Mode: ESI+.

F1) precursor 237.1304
144.0934|3.8
145.1010|3.9 (C11H13+ loss of C3H8OS)
149.0420|16.3 (C9H9S+ loss of C5H12O)
162.0497|5.8 (C10H10S+•)
163.0576|16.4 (C10H11S+ loss of C4H10O)
176.0655|3.4
177.0732|54.2 (C11H13S+ loss of C3H8O)
186.1403|7.9 (C14H18+•)
187.1479|5.0 (C14H19+ loss of H2OS)
190.0809|8.9 (C12H14S+•)
191.0888|25.2 (C12H15S+ loss of C2H6O)
204.0966|4.9
219.1201|4.8 (C14H19S+ loss of H2O)
237.1304|100.0 (C14H21OS+ (precursor))
Annotation: Composition C14H21OS+; not identified further. Elutes at 294 s.

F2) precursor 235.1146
77.0058|2.9 (C2H5OS+ loss of C12H14)
143.0854|7.6 (C11H11+ loss of C3H8OS)
145.1010|4.0 (C11H13+ loss of C3H6OS)
147.0263|4.4 (C9H7S+ loss of C5H12O)
157.1014|4.2 (C12H13+ loss of C2H6OS)
159.1168|10.3 (C12H15+ loss of C2H4OS)
161.0419|14.5 (C10H9S+ loss of C4H10O)
175.0577|18.8 (C11H11S+ loss of C3H8O)
179.0526|4.1 (C10H11OS+ loss of C4H8)
185.1325|18.4 (C14H17+ loss of H2OS)
189.0737|3.6 (C12H13S+ loss of C2H6O)
193.0685|8.2 (C11H13OS+ loss of C3H6)
217.1042|4.4 (C14H17S+ loss of H2O)
235.1144|100.0 (C14H19OS+ (precursor))
Annotation: Composition C14H19OS+; not identified further. Elutes at 272 s.

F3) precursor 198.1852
57.0706|5.4 (C4H9+ loss of C8H15NO)
61.0435|3.8
66.9644|3.5
83.0855|8.6 (C6H11+ loss of C6H13NO)
86.0603|22.1 (C4H8NO+ loss of C8H16)
97.1011|4.7 (C7H13+ loss of C5H11NO)
198.1853|100.0 (C12H24NO+ (precursor))
Annotation: Ion C12H24NO+, likely [M+H]+ of C12H23NO; structure open. Elutes at 334 s.
Ranked candidates for C12H23NO [M+H]+: N-Octyl-2-pyrrolidone, CCCCCCCCN1CCCC1=O (27%); something else (73%)

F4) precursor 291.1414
77.0057|5.6 (C2H5OS+)
145.0652|4.2 (C10H9O+ loss of C7H14OS)
147.0805|6.2 (C10H11O+ loss of C7H12OS)
159.0804|13.4 (C11H11O+ loss of C6H12OS)
171.0799|5.0 (C12H11O+ loss of C5H12OS)
173.0961|10.7 (C12H13O+ loss of C5H10OS)
185.0964|7.4 (C13H13O+ loss of C4H10OS)
187.1115|4.1 (C13H15O+ loss of C4H8OS)
199.1115|8.3 (C14H15O+ loss of C3H8OS)
201.1272|10.6 (C14H17O+ loss of C3H6OS)
215.1434|14.6 (C15H19O+ loss of C2H4OS)
229.1586|5.2 (C16H21O+ loss of CH2OS)
241.1586|24.5 (C17H21O+ loss of H2OS)
291.1416|100.0 (C17H23O2S+ (precursor))
Annotation: The ion is best explained as C17H23O2S+. Elutes at 273 s.

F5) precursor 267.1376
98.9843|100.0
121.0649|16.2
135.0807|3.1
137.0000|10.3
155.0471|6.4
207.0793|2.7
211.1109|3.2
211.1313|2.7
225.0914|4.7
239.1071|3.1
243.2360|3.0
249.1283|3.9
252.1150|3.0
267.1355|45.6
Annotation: Not annotated. Elutes at 375 s.

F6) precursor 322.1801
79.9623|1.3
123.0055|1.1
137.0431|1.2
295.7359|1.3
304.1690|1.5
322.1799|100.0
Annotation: Unknown. Elutes at 281 s.

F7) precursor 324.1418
67.0546|3.5
81.0700|20.3 (C6H9+)
95.0856|5.6 (C7H11+)
115.0390|16.4 (C5H7O3+)
123.1169|77.8 (C9H15+)
133.0496|4.9 (C5H9O4+ loss of C9H14NNaO2)
147.0791|2.9
155.0316|100.0 (C5H8NaO4+ loss of C9H15NO2)
171.9596|2.5
277.1413|73.3
279.1210|5.2 (C13H20NaO5+ loss of CH3NO)
324.1418|36.0 (C14H23NNaO6+ (precursor))
Annotation: Ion C14H23NNaO6+, likely [M+Na]+ of C14H23NO6; structure open. Likely class: Fatty Acyls. Elutes at 336 s.

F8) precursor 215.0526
81.0701|2.7
95.0857|2.4
123.0681|4.2
124.0712|4.9
163.1482|8.2
173.0968|2.1
197.0421|16.4 (C13H9S+ loss of H2O)
198.0499|100.0 (C13H10S+•)
213.0370|2.4
215.0527|96.2 (C13H11OS+ (precursor))
Annotation: Composition C13H11OS+; not identified further. Elutes at 252 s.
Ranked candidates for C13H10OS [M+H]+: 9H-thioxanthene 10-oxide, O=S1c2ccccc2Cc2ccccc21 (18%); 1-methyldibenzothiophene 5-oxide, Cc1cccc2c1-c1ccccc1S2=O (9%); 2-methyldibenzothiophene 5-oxide, Cc1ccc2c(c1)-c1ccccc1S2=O (8%); something else (65%)

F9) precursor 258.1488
114.0296|1.0
150.0916|1.7 (C9H12NO+ loss of C7H8O)
188.0704|1.6 (C11H10NO2+ loss of C5H10)
202.0866|2.1 (C12H12NO2+ loss of C4H8)
208.1197|1.4
240.0558|1.3
240.1392|3.2 (C16H18NO+ loss of H2O)
258.1497|100.0 (C16H20NO2+ (precursor))
Annotation: Ion C16H20NO2+, likely [M+H]+ of C16H19NO2; structure open. Elutes at 283 s.
Ranked candidates for C16H19NO2 [M+H]+: Cc1cc2c3c(c1C)C(=O)C(=O)N3C(C)(C)CC2C (42%); C=c1c(C)cc2c3c1=C(O)C(=O)N3C(C)(C)CC2C (8%); CCc1cc2c3c(c1)C(C)CC(C)(C)N3C(=O)C2=O (6%); something else (44%)

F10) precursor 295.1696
90.9769|19.6
97.0285|16.3 (C5H5O2+ loss of C15H18)
107.0491|15.2 (C7H7O+ loss of C13H16O)
119.0857|47.9 (C9H11+ loss of C11H12O2)
121.0650|66.8 (C8H9O+ loss of C12H14O)
135.0805|51.0 (C9H11O+ loss of C11H12O)
149.0962|23.1 (C10H13O+ loss of C10H10O)
173.0966|15.7 (C12H13O+ loss of C8H10O)
225.0911|17.3 (C15H13O2+ loss of C5H10)
239.1072|18.0 (C16H15O2+ loss of C4H8)
253.0861|37.2
253.1223|32.5 (C17H17O2+ loss of C3H6)
278.1119|15.0
295.1706|100.0 (C20H23O2+ (precursor))
Annotation: Composition C20H23O2+; not identified further. Elutes at 352 s.
Ranked candidates for C20H22O2 [M+H]+: CC1(C)c2ccc(O)cc2C2C1c1cc(O)ccc1C2(C)C (20%); something else (80%)

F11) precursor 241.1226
159.0805|3.5 (C11H11O+ loss of C5H6O)
165.0709|2.4
167.0844|2.1
195.0813|2.4
195.1168|23.8 (C15H15+ loss of CH2O2)
200.2009|3.9
208.0882|4.1
212.0828|2.7
213.0909|8.5 (C14H13O2+ loss of C2H4)
213.1273|3.9 (C15H17O+ loss of CO)
223.1119|63.8 (C16H15O+ loss of H2O)
223.1333|4.3
226.0992|8.4 (C15H14O2+•)
241.1220|100.0 (C16H17O2+ (precursor))
Annotation: Ion C16H17O2+, likely [M+H]+ of C16H16O2; structure open. Elutes at 363 s.
Ranked candidates for C16H16O2 [M+H]+: 3,6,9-trimethyl-5,6-dihydro-4H-phenalene-1,2-dione, CC1=C2CCC(C)c3ccc(C)c(c32)C(=O)C1=O (31%); 2,3-dimethyl-5,6,7,8-tetrahydroanthracene-1,4-dione, CC1=C(C)C(=O)c2cc3c(cc2C1=O)CCCC3 (15%); 6-ethyl-1,2,3,4-tetrahydroanthracene-9,10-dione, CCc1ccc2c(c1)C(=O)C1=C(CCCC1)C2=O (6%); 8,8-dimethyl-6,7-dihydro-5H-phenanthrene-3,4-dione, CC1(C)CCCc2c1ccc1c2C(=O)C(=O)C=C1 (3%); something else (45%)

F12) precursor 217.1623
55.0548|8.9 (C4H7+ loss of C8H18OS)
57.0704|9.9 (C4H9+ loss of C8H16OS)
62.9904|11.1 (CH3OS+ loss of C11H22)
69.0702|28.3 (C5H9+ loss of C7H16OS)
71.0858|8.1 (C5H11+ loss of C7H14OS)
77.0059|10.6 (C2H5OS+ loss of C10H20)
83.0857|12.1 (C6H11+ loss of C6H14OS)
85.1013|7.6 (C6H13+ loss of C6H12OS)
91.0212|5.1 (C3H7OS+ loss of C9H18)
97.1012|16.3 (C7H13+ loss of C5H12OS)
111.1168|11.5 (C8H15+ loss of C4H10OS)
115.0573|5.1 (C6H11S+ loss of C6H14O)
199.1116|6.2
217.1621|100.0 (C12H25OS+ (precursor))
Annotation: Ion C12H25OS+, likely [M+H]+ of C12H24OS; structure open. Elutes at 319 s.
Ranked candidates for C12H24OS [M+H]+: CCCCCCCCCCCC=S=O (in silico) (10%); something else (90%)

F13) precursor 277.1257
121.0648|3.6 (C8H9O+ loss of C8H12OS)
145.0653|4.1 (C10H9O+ loss of C6H12OS)
159.0810|7.9 (C11H11O+ loss of C5H10OS)
171.0802|4.1 (C12H11O+ loss of C4H10OS)
177.0369|3.3 (C10H9OS+ loss of C6H12O)
185.0959|5.1 (C13H13O+ loss of C3H8OS)
187.1119|5.2 (C13H15O+ loss of C3H6OS)
201.1273|6.7 (C14H17O+ loss of C2H4OS)
203.0526|3.5 (C12H11OS+ loss of C4H10O)
215.1433|4.1 (C15H19O+ loss of CH2OS)
217.0685|9.9 (C13H13OS+ loss of C3H8O)
227.1428|17.2 (C16H19O+ loss of H2OS)
236.1164|3.6
277.1262|100.0 (C16H21O2S+ (precursor))
Annotation: Best ion formula, uncertain: C16H21O2S+. Elutes at 265 s.

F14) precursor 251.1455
98.9842|20.2
149.0420|34.7 (C9H9S+ loss of C6H14O)
158.1090|7.6 (C12H14+•)
159.1169|2.4 (C12H15+ loss of C3H8OS)
163.0576|37.2 (C10H11S+ loss of C5H12O)
177.0732|6.6 (C11H13S+ loss of C4H10O)
179.0885|2.8 (C11H15S+ loss of C4H8O)
189.0733|2.4 (C12H13S+ loss of C3H10O)
191.0888|36.5 (C12H15S+ loss of C3H8O)
201.1636|2.4 (C15H21+ loss of H2OS)
204.0970|3.3
205.1045|5.2 (C13H17S+ loss of C2H6O)
236.1194|2.7
251.1462|100.0 (C15H23OS+ (precursor))
Annotation: Composition C15H23OS+; not identified further. Elutes at 317 s.

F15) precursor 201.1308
57.0704|2.6 (C4H9+ loss of C7H12OS)
62.9904|5.7 (CH3OS+ loss of C10H18)
67.0546|2.1 (C5H7+ loss of C6H14OS)
69.0702|6.3 (C5H9+ loss of C6H12OS)
77.0058|12.1 (C2H5OS+ loss of C9H16)
81.0701|9.0 (C6H9+ loss of C5H12OS)
83.0857|7.9 (C6H11+ loss of C5H10OS)
91.0213|3.9 (C3H7OS+ loss of C8H14)
95.0856|24.0 (C7H11+ loss of C4H10OS)
97.1013|2.1 (C7H13+ loss of C4H8OS)
109.1013|9.8 (C8H13+ loss of C3H8OS)
125.1326|3.4 (C9H17+ loss of C2H4OS)
151.1483|11.9 (C11H19+ loss of H2OS)
201.1309|100.0 (C11H21OS+ (precursor))
Annotation: Composition C11H21OS+; not identified further. Elutes at 260 s.

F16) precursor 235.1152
55.0547|1.9 (C4H7+ loss of C10H12OS)
69.0701|2.7 (C5H9+ loss of C9H10OS)
147.0263|9.3 (C9H7S+ loss of C5H12O)
149.0418|2.9 (C9H9S+ loss of C5H10O)
161.0419|26.8 (C10H9S+ loss of C4H10O)
175.0576|33.4 (C11H11S+ loss of C3H8O)
184.1244|3.0
185.1321|2.6 (C14H17+ loss of H2OS)
189.0731|8.0 (C12H13S+ loss of C2H6O)
193.0681|2.5 (C11H13OS+ loss of C3H6)
217.1045|5.8 (C14H17S+ loss of H2O)
218.1125|7.3 (C14H18S+•)
220.0882|1.9
235.1146|100.0 (C14H19OS+ (precursor))
Annotation: Composition C14H19OS+; not identified further. Elutes at 295 s.

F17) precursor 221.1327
57.0704|5.3 (C4H9+ loss of C13H8)
90.9768|13.6
147.0442|10.0
165.0548|3.6
165.0705|3.1 (C13H9+ loss of C4H8)
175.1485|3.9
178.0778|4.3 (C14H10+•)
179.0858|13.4 (C14H11+ loss of C3H6)
192.0923|11.5
193.1005|16.5 (C15H13+ loss of C2H4)
193.9200|3.3
203.1067|2.7
206.1088|16.5 (C16H14+•)
221.1327|100.0 (C17H17+ (precursor))
Annotation: Composition C17H17+; not identified further. Another ion of the same compound would help confirm this. Elutes at 357 s.

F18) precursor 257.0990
166.0774|2.3
181.1009|1.9 (C14H13+ loss of C2H4OS)
184.0340|2.8 (C12H8S+•)
195.1174|2.3 (C15H15+ loss of CH2OS)
197.0419|27.3 (C13H9S+ loss of C3H8O)
198.0495|5.7 (C13H10S+•)
206.1086|3.3 (C16H14+•)
207.1163|2.6 (C16H15+ loss of H2OS)
211.0576|27.4 (C14H11S+ loss of C2H6O)
224.0659|6.6 (C15H12S+•)
225.0731|4.1 (C15H13S+ loss of CH4O)
239.0882|18.2 (C16H15S+ loss of H2O)
240.0966|25.5 (C16H16S+•)
257.0991|100.0 (C16H17OS+ (precursor))
Annotation: The ion is best explained as C16H17OS+. Elutes at 299 s.

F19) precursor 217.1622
55.0547|9.6 (C4H7+ loss of C8H18OS)
57.0704|16.2 (C4H9+ loss of C8H16OS)
69.0702|27.6 (C5H9+ loss of C7H16OS)
71.0858|16.9 (C5H11+ loss of C7H14OS)
77.0058|17.7 (C2H5OS+ loss of C10H20)
83.0856|22.5 (C6H11+ loss of C6H14OS)
85.1013|9.0 (C6H13+ loss of C6H12OS)
91.0211|11.0 (C3H7OS+ loss of C9H18)
97.1012|21.2 (C7H13+ loss of C5H12OS)
105.0371|6.5 (C4H9OS+ loss of C8H16)
109.1011|6.7 (C8H13+ loss of C4H12OS)
111.1168|19.3 (C8H15+ loss of C4H10OS)
119.0526|6.9 (C5H11OS+ loss of C7H14)
217.1621|100.0 (C12H25OS+ (precursor))
Annotation: Ion C12H25OS+, likely [M+H]+ of C12H24OS; structure open. Elutes at 296 s.
Ranked candidates for C12H24OS [M+H]+: CCCCCCCCCCCC=S=O (in silico) (10%); something else (90%)

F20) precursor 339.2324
57.0704|6.2 (C4H9+)
105.0700|3.3
119.0857|5.0 (C9H11+)
121.0648|2.0
121.1010|10.8 (C9H13+)
133.1012|5.8 (C10H13+)
147.1169|13.0 (C11H15+ loss of C12H16O2)
175.1119|12.2 (C12H15O+ loss of C11H16O)
283.1694|100.0 (C19H23O2+ loss of C4H8)
339.2341|10.9 (C23H31O2+ (precursor))
Annotation: Composition C23H31O2+; not identified further. Elutes at 330 s.

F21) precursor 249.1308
69.0703|2.4 (C5H9+ loss of C10H12OS)
83.0858|2.3 (C6H11+ loss of C9H10OS)
147.0264|4.5 (C9H7S+ loss of C6H14O)
161.0421|15.2 (C10H9S+ loss of C5H12O)
163.0579|2.4 (C10H11S+ loss of C5H10O)
175.0578|22.5 (C11H11S+ loss of C4H10O)
189.0734|21.5 (C12H13S+ loss of C3H8O)
199.1485|2.8 (C15H19+ loss of H2OS)
203.0891|4.7 (C13H15S+ loss of C2H6O)
207.0830|4.1 (C12H15OS+ loss of C3H6)
231.1190|4.8
232.1291|4.0 (C15H20S+•)
234.1043|4.3
249.1301|100.0 (C15H21OS+ (precursor))
Annotation: Composition C15H21OS+; not identified further. Elutes at 320 s.

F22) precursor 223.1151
131.0855|5.9 (C10H11+ loss of C3H8OS)
149.0419|6.7 (C9H9S+ loss of C4H10O)
157.1013|2.5 (C12H13+ loss of CH6OS)
162.0498|3.0 (C10H10S+•)
163.0577|21.5 (C10H11S+ loss of C3H8O)
165.0732|6.2 (C10H13S+ loss of C3H6O)
172.1246|13.1 (C13H16+•)
173.1325|15.6 (C13H17+ loss of H2OS)
176.0655|6.2 (C11H12S+•)
177.0732|29.6 (C11H13S+ loss of C2H6O)
190.0810|28.4 (C12H14S+•)
205.1045|19.5 (C13H17S+ loss of H2O)
206.1123|5.4 (C13H18S+•)
223.1149|100.0 (C13H19OS+ (precursor))
Annotation: Composition C13H19OS+; not identified further. Elutes at 267 s.

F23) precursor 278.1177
91.0541|1.5 (C7H7+ loss of C11H9NO2)
105.0702|0.9 (C8H9+ loss of C10H7NO2)
117.0701|0.6 (C9H9+ loss of C9H7NO2)
233.1325|1.5
234.0979|0.5
235.0630|1.1
236.0708|12.0 (C15H10NO2+ loss of C3H6)
249.0778|1.3 (C16H11NO2+•)
260.1085|0.8
278.1177|100.0 (C18H16NO2+ (precursor))
Annotation: Composition C18H16NO2+; not identified further. Elutes at 320 s.
Ranked candidates for C18H15NO2 [M+H]+: CCCc1c(O)c2cccc3c4ccccc4n(c1=O)c23 (4%); 9-hydroxy-5-propylindeno[1,2-b]indol-10-one, CCCn1c2c(c3c(O)cccc31)C(=O)c1ccccc1-2 (4%); 6-hex-1-ynylbenzo[de]isoquinoline-1,3-dione, CCCCC#Cc1ccc2c3c(cccc13)C(=O)NC2=O (4%); something else (88%)

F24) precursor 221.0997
81.0703|1.6 (C6H9+ loss of C7H8OS)
90.9766|3.7
123.0262|3.0 (C7H7S+ loss of C6H10O)
129.0699|1.8 (C10H9+ loss of C3H8OS)
147.0262|13.9 (C9H7S+ loss of C4H10O)
161.0422|25.2 (C10H9S+ loss of C3H8O)
161.1324|1.7 (C12H17+ loss of COS)
171.1164|5.6 (C13H15+ loss of H2OS)
175.0576|5.2 (C11H11S+ loss of C2H6O)
175.1487|2.3
203.0888|6.3 (C13H15S+ loss of H2O)
203.1064|2.1
204.0970|11.1 (C13H16S+•)
221.0995|100.0 (C13H17OS+ (precursor))
Annotation: Composition C13H17OS+; not identified further. Elutes at 273 s.

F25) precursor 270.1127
162.0912|0.9 (C10H12NO+ loss of C6H4O2)
176.1077|0.8
196.0760|0.5 (C13H10NO+ loss of C3H6O2)
224.0717|0.7 (C14H10NO2+ loss of C2H6O)
224.1080|1.0 (C15H14NO+ loss of CH2O2)
228.0656|2.7 (C13H10NO3+ loss of C3H6)
228.1002|0.6
241.0726|2.2 (C14H11NO3+•)
252.1002|0.7
252.1384|0.9
270.1126|100.0 (C16H16NO3+ (precursor))
Annotation: Composition C16H16NO3+; not identified further. Elutes at 254 s.

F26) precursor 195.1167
58.0656|0.9
135.0438|0.8
136.0476|4.3
152.0623|1.7
153.0699|6.9 (C12H9+ loss of C3H6)
165.0697|12.4 (C13H9+ loss of C2H6)
166.0775|2.6 (C13H10+•)
167.0856|8.5 (C13H11+ loss of C2H4)
177.0715|1.2
178.0795|0.8
179.0849|1.5 (C14H11+ loss of CH4)
180.0934|17.4 (C14H12+•)
185.0957|1.1
195.1169|100.0 (C15H15+ (precursor))
Annotation: Composition C15H15+; not identified further. Elutes at 323 s.

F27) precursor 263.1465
55.0548|6.3 (C4H7+)
64.9778|4.5
69.0704|5.4 (C5H9+ loss of C11H14OS)
83.0858|3.8 (C6H11+ loss of C10H12OS)
161.0418|9.8 (C10H9S+ loss of C6H14O)
163.0583|4.4 (C10H11S+ loss of C6H12O)
175.0575|13.2 (C11H11S+ loss of C5H12O)
189.0735|12.3 (C12H13S+ loss of C4H10O)
203.0890|9.7 (C13H15S+ loss of C3H8O)
213.1633|4.9 (C16H21+ loss of H2OS)
221.0968|4.1
235.1126|4.0
248.1192|4.6
263.1464|100.0 (C16H23OS+ (precursor))
Annotation: Composition C16H23OS+; not identified further. Elutes at 347 s.

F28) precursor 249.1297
143.0855|4.9 (C11H11+ loss of C4H10OS)
157.1013|6.2 (C12H13+ loss of C3H8OS)
161.0421|5.9 (C10H9S+ loss of C5H12O)
163.0579|4.8 (C10H11S+ loss of C5H10O)
173.1324|3.9 (C13H17+ loss of C2H4OS)
175.0576|15.9 (C11H11S+ loss of C4H10O)
189.0732|12.7 (C12H13S+ loss of C3H8O)
193.0684|3.4 (C11H13OS+ loss of C4H8)
199.1481|14.8 (C15H19+ loss of H2OS)
203.0887|3.0 (C13H15S+ loss of C2H6O)
207.0839|3.6 (C12H15OS+ loss of C3H6)
231.1198|3.4 (C15H19S+ loss of H2O)
232.1280|3.2 (C15H20S+•)
249.1300|100.0 (C15H21OS+ (precursor))
Annotation: Composition C15H21OS+; not identified further. Elutes at 297 s.

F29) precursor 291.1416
121.0648|6.3 (C8H9O+ loss of C9H14OS)
145.0650|6.0 (C10H9O+ loss of C7H14OS)
147.0807|6.8 (C10H11O+ loss of C7H12OS)
159.0806|14.5 (C11H11O+ loss of C6H12OS)
171.0805|5.7 (C12H11O+ loss of C5H12OS)
173.0963|10.9 (C12H13O+ loss of C5H10OS)
185.0962|7.0 (C13H13O+ loss of C4H10OS)
187.1113|5.6 (C13H15O+ loss of C4H8OS)
199.1122|5.6 (C14H15O+ loss of C3H8OS)
201.1276|7.3 (C14H17O+ loss of C3H6OS)
215.1431|11.9 (C15H19O+ loss of C2H4OS)
229.1590|6.8 (C16H21O+ loss of CH2OS)
241.1588|19.3 (C17H21O+ loss of H2OS)
291.1406|100.0 (C17H23O2S+ (precursor))
Annotation: Formula only (level 4): ion C17H23O2S+; adduct uncertain. Elutes at 250 s.

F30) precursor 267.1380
107.0491|35.2 (C7H7O+ loss of C11H12O)
121.0648|58.8 (C8H9O+ loss of C10H10O)
135.0805|9.3 (C9H11O+ loss of C9H8O)
159.0804|17.0 (C11H11O+ loss of C7H8O)
173.0963|8.9 (C12H13O+ loss of C6H6O)
207.0799|7.8 (C15H11O+ loss of C3H8O)
211.0761|6.2 (C14H11O2+ loss of C4H8)
225.0909|22.8 (C15H13O2+ loss of C3H6)
238.0622|6.3
238.0985|8.1 (C16H14O2+•)
249.0722|5.8
249.1272|10.8 (C18H17O+ loss of H2O)
252.1143|7.1 (C17H16O2+•)
267.1385|100.0 (C18H19O2+ (precursor))
Annotation: Composition C18H19O2+; not identified further. Elutes at 311 s.

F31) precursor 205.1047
55.0548|28.4 (C4H7+ loss of C9H10S)
57.0704|20.7 (C4H9+ loss of C9H8S)
69.0703|37.1 (C5H9+ loss of C8H8S)
71.0858|34.2 (C5H11+ loss of C8H6S)
79.0016|21.5
83.0857|36.0 (C6H11+ loss of C7H6S)
97.1013|100.0 (C7H13+ loss of C6H4S)
113.9641|21.6
149.0421|25.8 (C9H9S+ loss of C4H8)
161.0965|29.5
163.0579|35.3 (C10H11S+ loss of C3H6)
177.0731|92.5 (C11H13S+ loss of C2H4)
187.1124|24.1
205.1037|52.1 (C13H17S+ (precursor))
Annotation: Composition C13H17S+; not identified further. Another ion of the same compound would help confirm this. Elutes at 273 s.

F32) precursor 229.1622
57.0704|3.4 (C4H9+ loss of C9H16OS)
69.0702|5.9 (C5H9+ loss of C8H16OS)
73.0109|4.6 (C3H5S+ loss of C10H20O)
81.0700|5.4 (C6H9+ loss of C7H16OS)
83.0857|11.6 (C6H11+ loss of C7H14OS)
91.0212|19.3 (C3H7OS+ loss of C10H18)
95.0855|7.2 (C7H11+ loss of C6H14OS)
97.1012|4.0 (C7H13+ loss of C6H12OS)
105.0368|3.8 (C4H9OS+ loss of C9H16)
109.1012|10.3 (C8H13+ loss of C5H12OS)
123.1168|11.5 (C9H15+ loss of C4H10OS)
125.1324|4.4 (C9H17+ loss of C4H8OS)
179.1797|3.7 (C13H23+ loss of H2OS)
229.1620|100.0 (C13H25OS+ (precursor))
Annotation: Composition C13H25OS+; not identified further. Elutes at 292 s.

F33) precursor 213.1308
62.9903|1.7 (CH3OS+ loss of C11H18)
67.0546|1.4 (C5H7+ loss of C7H14OS)
77.0058|5.1 (C2H5OS+ loss of C10H16)
81.0701|12.5 (C6H9+ loss of C6H12OS)
93.0699|2.6 (C7H9+ loss of C5H12OS)
95.0856|7.4 (C7H11+ loss of C5H10OS)
107.0855|5.5 (C8H11+ loss of C4H10OS)
121.1012|4.1 (C9H13+ loss of C3H8OS)
123.1167|1.5 (C9H15+ loss of C3H6OS)
135.1167|1.7 (C10H15+ loss of C2H6OS)
137.1325|3.8 (C10H17+ loss of C2H4OS)
161.1325|2.3 (C12H17+ loss of H4OS)
163.1481|19.9 (C12H19+ loss of H2OS)
213.1306|100.0 (C12H21OS+ (precursor))
Annotation: Composition C12H21OS+; not identified further. Elutes at 267 s.

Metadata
Source given for the study: environmental samples
MS platform: Q Exactive
Sample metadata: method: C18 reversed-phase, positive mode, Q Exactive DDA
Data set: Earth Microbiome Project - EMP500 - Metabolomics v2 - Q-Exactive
